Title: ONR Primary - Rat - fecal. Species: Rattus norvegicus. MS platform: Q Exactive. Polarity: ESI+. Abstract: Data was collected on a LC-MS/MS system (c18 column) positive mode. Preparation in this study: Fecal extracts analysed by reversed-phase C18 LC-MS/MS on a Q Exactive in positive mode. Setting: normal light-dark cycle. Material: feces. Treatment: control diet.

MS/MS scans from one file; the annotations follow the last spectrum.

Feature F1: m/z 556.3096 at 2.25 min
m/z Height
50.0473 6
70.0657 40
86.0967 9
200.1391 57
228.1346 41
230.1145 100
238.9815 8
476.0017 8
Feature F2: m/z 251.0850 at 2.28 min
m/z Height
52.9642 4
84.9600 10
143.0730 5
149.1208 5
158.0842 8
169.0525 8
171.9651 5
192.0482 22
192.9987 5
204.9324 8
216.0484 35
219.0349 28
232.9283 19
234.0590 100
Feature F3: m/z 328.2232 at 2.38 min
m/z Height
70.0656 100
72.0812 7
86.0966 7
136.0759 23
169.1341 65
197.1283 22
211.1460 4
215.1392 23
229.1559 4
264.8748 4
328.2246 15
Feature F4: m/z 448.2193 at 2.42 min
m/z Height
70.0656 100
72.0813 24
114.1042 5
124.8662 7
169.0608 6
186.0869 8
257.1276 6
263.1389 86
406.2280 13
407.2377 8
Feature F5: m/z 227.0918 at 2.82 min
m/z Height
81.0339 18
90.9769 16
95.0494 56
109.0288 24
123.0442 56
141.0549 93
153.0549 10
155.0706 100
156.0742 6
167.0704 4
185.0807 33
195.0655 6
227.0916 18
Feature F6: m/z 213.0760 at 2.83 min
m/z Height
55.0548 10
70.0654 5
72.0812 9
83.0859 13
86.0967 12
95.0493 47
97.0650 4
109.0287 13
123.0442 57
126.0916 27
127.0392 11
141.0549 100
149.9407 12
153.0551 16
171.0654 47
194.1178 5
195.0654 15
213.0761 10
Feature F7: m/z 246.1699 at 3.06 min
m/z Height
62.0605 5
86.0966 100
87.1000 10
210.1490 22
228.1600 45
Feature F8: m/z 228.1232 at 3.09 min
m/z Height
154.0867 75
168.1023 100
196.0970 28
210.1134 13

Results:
F1 (556.3096): Likely formula C24H41N7O8 ([M+H]+, ion C24H42N7O8+). Estimated probability 0.92.
Annotated peaks: 228.1346: C10H18N3O3+; 200.1391: C9H18N3O2+; 86.0967: C5H12N+; 70.0657: C4H8N+
Possible structures for C24H41N7O8 [M+H]+ (probability): 12% CCC(C)C(NC(=O)C(N)CC(N)=O)C(=O)NC(C(=O)N1CCCC1C(=O)NC(CC(N)=O)C(=O)O)C(C)C (in silico); 3% CC(C)CC(NC(=O)C(N)CC(N)=O)C(=O)NC(C(=O)N1CCCC1C(=O)NC(CC(N)=O)C(=O)O)C(C)C (in silico); 85% none of these
F2 (251.0850): Composition C12H15N2O2S+; not identified further. Estimated probability 1.00.
Annotated peaks: 234.0590: C12H12NO2S+ (loss of NH3); 219.0349: C11H9NO2S+•; 216.0484: C12H10NOS+ (loss of H2O + NH3); 192.0482: C10H10NOS+ (loss of C2H5NO)
Possible structures for C12H14N2O2S [M+H]+ (probability): 12% 2-amino-3-(5-methylsulfanyl-1H-indol-3-yl)propanoic acid, CSc1ccc2[nH]cc(CC(N)C(=O)O)c2c1; 88% none of these
F3 (328.2232): Likely formula C16H29N3O4 ([M+H]+, ion C16H30N3O4+).
Annotated peaks: 328.2246: C16H30N3O4+ (precursor); 229.1559: C11H21N2O3+ (loss of C5H9NO); 215.1392: C10H19N2O3+ (loss of C6H11NO); 197.1283: C10H17N2O2+ (loss of C6H13NO2); 169.1341: C9H17N2O+ (loss of C7H13NO3); 136.0759: C8H10NO+ (loss of C8H20N2O3); 86.0966: C5H12N+; 72.0812: C4H10N+; 70.0656: C4H8N+
Possible structures for C16H29N3O4 [M+H]+ (probability): 8% Pro-Val-Ile, CCC(C)C(NC(=O)C(NC(=O)C1CCCN1)C(C)C)C(=O)O; 5% Diprotin B, CC(C)CC(NC(=O)C1CCCN1C(=O)C(N)C(C)C)C(=O)O; 87% none of these
F4 (448.2193): Likely formula C21H29N5O6 ([M+H]+, ion C21H30N5O6+). Class: Polypeptides. Estimated probability 0.96.
Annotated peaks: 263.1389: C14H19N2O3+ (loss of C7H11N3O3); 186.0869: C7H12N3O3+; 169.0608: C7H9N2O3+; 72.0813: C4H10N+; 70.0656: C4H8N+
Possible structures for C21H29N5O6 [M+H]+ (probability): 13% CC(NC(=O)C(N)CC(N)=O)C(=O)N1CCCC1C(=O)NC(Cc1ccccc1)C(=O)O (in silico); 10% NCC(=O)NC(CCC(N)=O)C(=O)N1CCCC1C(=O)NC(Cc1ccccc1)C(=O)O; 77% none of these
F5 (227.0918): Composition C11H15O5+; not identified further. Estimated probability 0.98.
Annotated peaks: 227.0916: C11H15O5+ (precursor); 195.0655: C10H11O4+ (loss of CH4O); 185.0807: C9H13O4+ (loss of C2H2O); 167.0704: C9H11O3+ (loss of C2H4O2); 155.0706: C8H11O3+ (loss of C3H4O2); 153.0549: C8H9O3+ (loss of C3H6O2); 141.0549: C7H9O3+ (loss of C4H6O2); 123.0442: C7H7O2+ (loss of C4H8O3); 109.0288: C6H5O2+ (loss of C5H10O3); 95.0494: C6H7O+ (loss of C5H8O4); 81.0339: C5H5O+ (loss of C6H10O4)
F6 (213.0760): C10H13O5+ fits the precursor and fragments; [M+H]+ of C10H12O5. Structure not assigned.
Annotated peaks: 213.0761: C10H13O5+ (precursor); 195.0654: C10H11O4+ (loss of H2O); 171.0654: C8H11O4+ (loss of C2H2O); 153.0551: C8H9O3+ (loss of C2H4O2); 141.0549: C7H9O3+ (loss of C3H4O2); 127.0392: C6H7O3+ (loss of C4H6O2); 123.0442: C7H7O2+ (loss of C3H6O3); 109.0287: C6H5O2+ (loss of C4H8O3); 97.0650: C6H9O+ (loss of C4H4O4); 95.0493: C6H7O+ (loss of C4H6O4); 83.0859: C6H11+ (loss of C4H2O5); 55.0548: C4H7+ (loss of C6H6O5)
F7 (246.1699): Composition C12H24NO4+; not identified further. Class: Carboxylic acids and derivatives.
Annotated peaks: 228.1600: C12H22NO3+ (loss of H2O); 210.1490: C12H20NO2+ (loss of 2 H2O); 86.0966: C5H12N+ (loss of C7H12O4); 62.0605: C2H8NO+ (loss of C10H16O3)
F8 (228.1232): Likely formula C11H17NO4 ([M+H]+, ion C11H18NO4+). Estimated probability 0.90.
Annotated peaks: 210.1134: C11H16NO3+ (loss of H2O); 196.0970: C10H14NO3+ (loss of CH4O); 168.1023: C9H14NO2+ (loss of C2H4O2); 154.0867: C8H12NO2+ (loss of C3H6O2)
